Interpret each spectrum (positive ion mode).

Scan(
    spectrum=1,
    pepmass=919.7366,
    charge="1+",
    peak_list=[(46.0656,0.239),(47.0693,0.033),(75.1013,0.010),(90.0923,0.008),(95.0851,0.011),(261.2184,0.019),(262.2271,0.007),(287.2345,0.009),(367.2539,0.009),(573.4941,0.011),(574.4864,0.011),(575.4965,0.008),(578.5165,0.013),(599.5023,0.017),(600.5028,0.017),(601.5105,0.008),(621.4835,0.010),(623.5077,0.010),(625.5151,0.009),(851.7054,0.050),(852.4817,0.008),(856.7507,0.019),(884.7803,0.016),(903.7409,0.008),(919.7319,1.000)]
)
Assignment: No annotation. RT 3500 s.

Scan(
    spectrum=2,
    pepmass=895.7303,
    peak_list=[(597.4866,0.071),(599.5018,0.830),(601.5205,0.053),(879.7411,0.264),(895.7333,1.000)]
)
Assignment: No confident match or formula. RT 3455 s.

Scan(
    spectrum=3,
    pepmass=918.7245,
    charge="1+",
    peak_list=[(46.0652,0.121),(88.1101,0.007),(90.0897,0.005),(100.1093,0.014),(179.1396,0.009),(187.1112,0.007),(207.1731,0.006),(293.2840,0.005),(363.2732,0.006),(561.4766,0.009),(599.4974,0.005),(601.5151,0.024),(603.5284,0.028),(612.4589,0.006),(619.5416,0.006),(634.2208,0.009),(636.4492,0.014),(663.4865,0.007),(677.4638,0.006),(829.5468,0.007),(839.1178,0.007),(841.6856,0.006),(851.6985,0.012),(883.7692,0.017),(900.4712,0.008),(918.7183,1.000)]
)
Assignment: Not annotated. RT 3643 s.

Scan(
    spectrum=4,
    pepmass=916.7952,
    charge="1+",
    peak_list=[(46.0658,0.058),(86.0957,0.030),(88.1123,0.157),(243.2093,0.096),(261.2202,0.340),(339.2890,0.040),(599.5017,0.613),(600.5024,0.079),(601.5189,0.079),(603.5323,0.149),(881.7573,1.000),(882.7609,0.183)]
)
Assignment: The ion is C57H106NO7+. Likely class: Glycerolipids. RT 3519 s.
Peaks: 881.7573 = C57H101O6+ (loss of H2O + NH3); 603.5323 = C39H71O4+; 601.5189 = C39H69O4+; 599.5017 = C39H67O4+; 261.2202 = C18H29O+; 243.2093 = C18H27+

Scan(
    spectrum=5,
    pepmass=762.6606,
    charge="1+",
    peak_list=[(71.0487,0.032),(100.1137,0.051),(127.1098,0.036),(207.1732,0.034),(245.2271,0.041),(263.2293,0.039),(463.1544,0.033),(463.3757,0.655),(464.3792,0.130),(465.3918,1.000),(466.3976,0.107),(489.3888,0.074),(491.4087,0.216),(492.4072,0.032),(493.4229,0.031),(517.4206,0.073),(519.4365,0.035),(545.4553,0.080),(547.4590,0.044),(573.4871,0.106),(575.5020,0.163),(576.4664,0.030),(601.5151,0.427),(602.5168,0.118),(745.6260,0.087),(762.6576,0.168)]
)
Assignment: triacylglycerol; TG 44:3; C47H84O6; [M+NH4]+. RT 3486 s.
Peaks: 762.6576 = precursor; 601.5151 = C39H69O4+ (loss of C8H19NO2); 575.5020 = C37H67O4+ (loss of C10H21NO2); 573.4871 = C37H65O4+ (loss of C10H23NO2); 545.4553 = C35H61O4+; 491.4087 = C31H55O4+; 465.3918 = C29H53O4+; 463.3757 = C29H51O4+

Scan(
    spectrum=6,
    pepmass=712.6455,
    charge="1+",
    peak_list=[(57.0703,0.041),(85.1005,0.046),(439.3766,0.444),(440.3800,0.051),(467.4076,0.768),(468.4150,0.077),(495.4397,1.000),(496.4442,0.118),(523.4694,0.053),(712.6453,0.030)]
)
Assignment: Lipid: TG 40:0 (C43H82O6, [M+NH4]+). RT 3524 s.
Peaks: 712.6453 = precursor; 523.4694 = C33H63O4+ (loss of C10H23NO2); 495.4397 = C31H59O4+; 467.4076 = C29H55O4+; 439.3766 = C27H51O4+; 85.1005 = C6H13+; 57.0703 = C4H9+

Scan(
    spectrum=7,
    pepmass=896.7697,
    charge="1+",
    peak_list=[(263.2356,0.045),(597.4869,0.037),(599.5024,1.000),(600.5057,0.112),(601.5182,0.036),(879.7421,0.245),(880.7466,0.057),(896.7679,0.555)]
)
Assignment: Level 3: TG 54:6 | C57H98O6 | [M+NH4]+. RT 3441 s.
Peaks: 896.7679 = precursor; 879.7421 = C57H99O6+ (loss of NH3); 599.5024 = C39H67O4+; 263.2356 = C18H31O+

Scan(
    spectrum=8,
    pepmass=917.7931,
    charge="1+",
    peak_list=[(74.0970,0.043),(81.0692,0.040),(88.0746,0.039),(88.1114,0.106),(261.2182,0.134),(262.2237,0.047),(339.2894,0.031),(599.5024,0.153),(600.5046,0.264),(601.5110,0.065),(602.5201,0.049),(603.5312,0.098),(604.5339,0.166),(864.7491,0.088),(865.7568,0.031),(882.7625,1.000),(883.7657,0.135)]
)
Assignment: Unassigned. RT 3565 s.

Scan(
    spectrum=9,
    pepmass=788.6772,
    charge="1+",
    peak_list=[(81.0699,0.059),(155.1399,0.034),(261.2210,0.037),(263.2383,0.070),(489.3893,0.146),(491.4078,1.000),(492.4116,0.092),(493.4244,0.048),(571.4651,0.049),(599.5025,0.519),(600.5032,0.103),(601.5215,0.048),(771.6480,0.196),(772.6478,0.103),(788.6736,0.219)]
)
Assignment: triacylglycerol; TG 46:4; C49H86O6; [M+NH4]+. RT 3556 s.
Peaks: 788.6736 = precursor; 771.6480 = C49H87O6+ (loss of NH3); 599.5025 = C39H67O4+ (loss of C10H23NO2); 493.4244 = C31H57O4+; 491.4078 = C31H55O4+; 81.0699 = C6H9+

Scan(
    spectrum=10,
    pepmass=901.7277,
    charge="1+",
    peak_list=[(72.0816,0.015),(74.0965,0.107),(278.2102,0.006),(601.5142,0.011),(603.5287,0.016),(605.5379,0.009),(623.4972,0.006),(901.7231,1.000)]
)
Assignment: No annotation. RT 3547 s.

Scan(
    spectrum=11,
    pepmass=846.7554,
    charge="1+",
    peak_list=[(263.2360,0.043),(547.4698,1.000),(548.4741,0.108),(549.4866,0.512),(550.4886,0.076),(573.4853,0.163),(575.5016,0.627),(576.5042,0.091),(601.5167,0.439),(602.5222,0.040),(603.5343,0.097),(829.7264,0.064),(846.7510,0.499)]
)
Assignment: triacylglycerol; TG 50:3; C53H96O6; [M+NH4]+. Only the total of carbons and double bonds is known. RT 3501 s.
Peaks: 846.7510 = precursor; 829.7264 = C53H97O6+ (loss of NH3); 603.5343 = C39H71O4+; 601.5167 = C39H69O4+; 575.5016 = C37H67O4+; 573.4853 = C37H65O4+; 549.4866 = C35H65O4+; 547.4698 = C35H63O4+; 263.2360 = C18H31O+

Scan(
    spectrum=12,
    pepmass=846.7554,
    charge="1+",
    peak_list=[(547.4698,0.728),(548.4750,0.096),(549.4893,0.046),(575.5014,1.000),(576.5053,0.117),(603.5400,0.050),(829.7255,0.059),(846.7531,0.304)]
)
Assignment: Lipid: TG 50:3 (C53H96O6, [M+NH4]+). RT 3468 s.
Peaks: 846.7531 = precursor; 829.7255 = C53H97O6+ (loss of NH3); 575.5014 = C37H67O4+; 547.4698 = C35H63O4+

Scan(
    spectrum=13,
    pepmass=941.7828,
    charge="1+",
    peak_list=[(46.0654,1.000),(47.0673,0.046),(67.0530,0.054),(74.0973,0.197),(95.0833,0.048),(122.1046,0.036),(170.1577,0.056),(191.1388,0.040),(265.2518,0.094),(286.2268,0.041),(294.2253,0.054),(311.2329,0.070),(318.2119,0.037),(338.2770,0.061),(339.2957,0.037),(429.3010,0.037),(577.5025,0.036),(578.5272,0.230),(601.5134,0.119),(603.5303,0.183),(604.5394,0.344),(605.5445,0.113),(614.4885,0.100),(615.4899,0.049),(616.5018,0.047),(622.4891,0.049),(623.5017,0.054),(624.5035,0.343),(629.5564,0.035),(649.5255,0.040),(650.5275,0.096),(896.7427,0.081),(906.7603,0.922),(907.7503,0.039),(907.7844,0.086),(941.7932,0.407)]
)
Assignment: No annotation. RT 3604 s.

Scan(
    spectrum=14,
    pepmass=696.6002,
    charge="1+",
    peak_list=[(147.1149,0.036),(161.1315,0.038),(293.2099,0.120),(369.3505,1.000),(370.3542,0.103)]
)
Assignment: No confident match or formula. RT 3470 s.

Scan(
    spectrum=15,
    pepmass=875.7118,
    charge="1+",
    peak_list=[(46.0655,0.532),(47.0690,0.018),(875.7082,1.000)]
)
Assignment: No confident match or formula. RT 3621 s.

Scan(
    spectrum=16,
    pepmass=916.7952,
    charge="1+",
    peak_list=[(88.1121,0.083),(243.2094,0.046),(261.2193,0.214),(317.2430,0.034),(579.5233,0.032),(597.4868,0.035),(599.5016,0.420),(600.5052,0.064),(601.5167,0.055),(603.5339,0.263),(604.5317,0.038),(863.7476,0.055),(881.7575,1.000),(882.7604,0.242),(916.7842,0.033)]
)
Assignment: The ion is C57H106NO7+. Likely class: Glycerolipids. RT 3554 s.
Peaks: 916.7842 = precursor; 881.7575 = C57H101O6+ (loss of H2O + NH3); 863.7476 = C57H99O5+ (loss of 2 H2O + NH3); 603.5339 = C39H71O4+; 601.5167 = C39H69O4+; 599.5016 = C39H67O4+; 243.2094 = C18H27+

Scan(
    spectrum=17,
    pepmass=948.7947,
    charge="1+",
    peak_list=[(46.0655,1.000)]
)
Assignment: Unassigned. RT 3599 s.

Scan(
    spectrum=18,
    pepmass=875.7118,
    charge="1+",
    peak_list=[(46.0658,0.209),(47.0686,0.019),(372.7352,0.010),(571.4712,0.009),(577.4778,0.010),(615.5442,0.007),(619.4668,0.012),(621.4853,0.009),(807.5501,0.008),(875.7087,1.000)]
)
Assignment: Not annotated. RT 3484 s.

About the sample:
Organism: Homo sapiens
MS platform: 6545 Q-TOF LC/MS
Title: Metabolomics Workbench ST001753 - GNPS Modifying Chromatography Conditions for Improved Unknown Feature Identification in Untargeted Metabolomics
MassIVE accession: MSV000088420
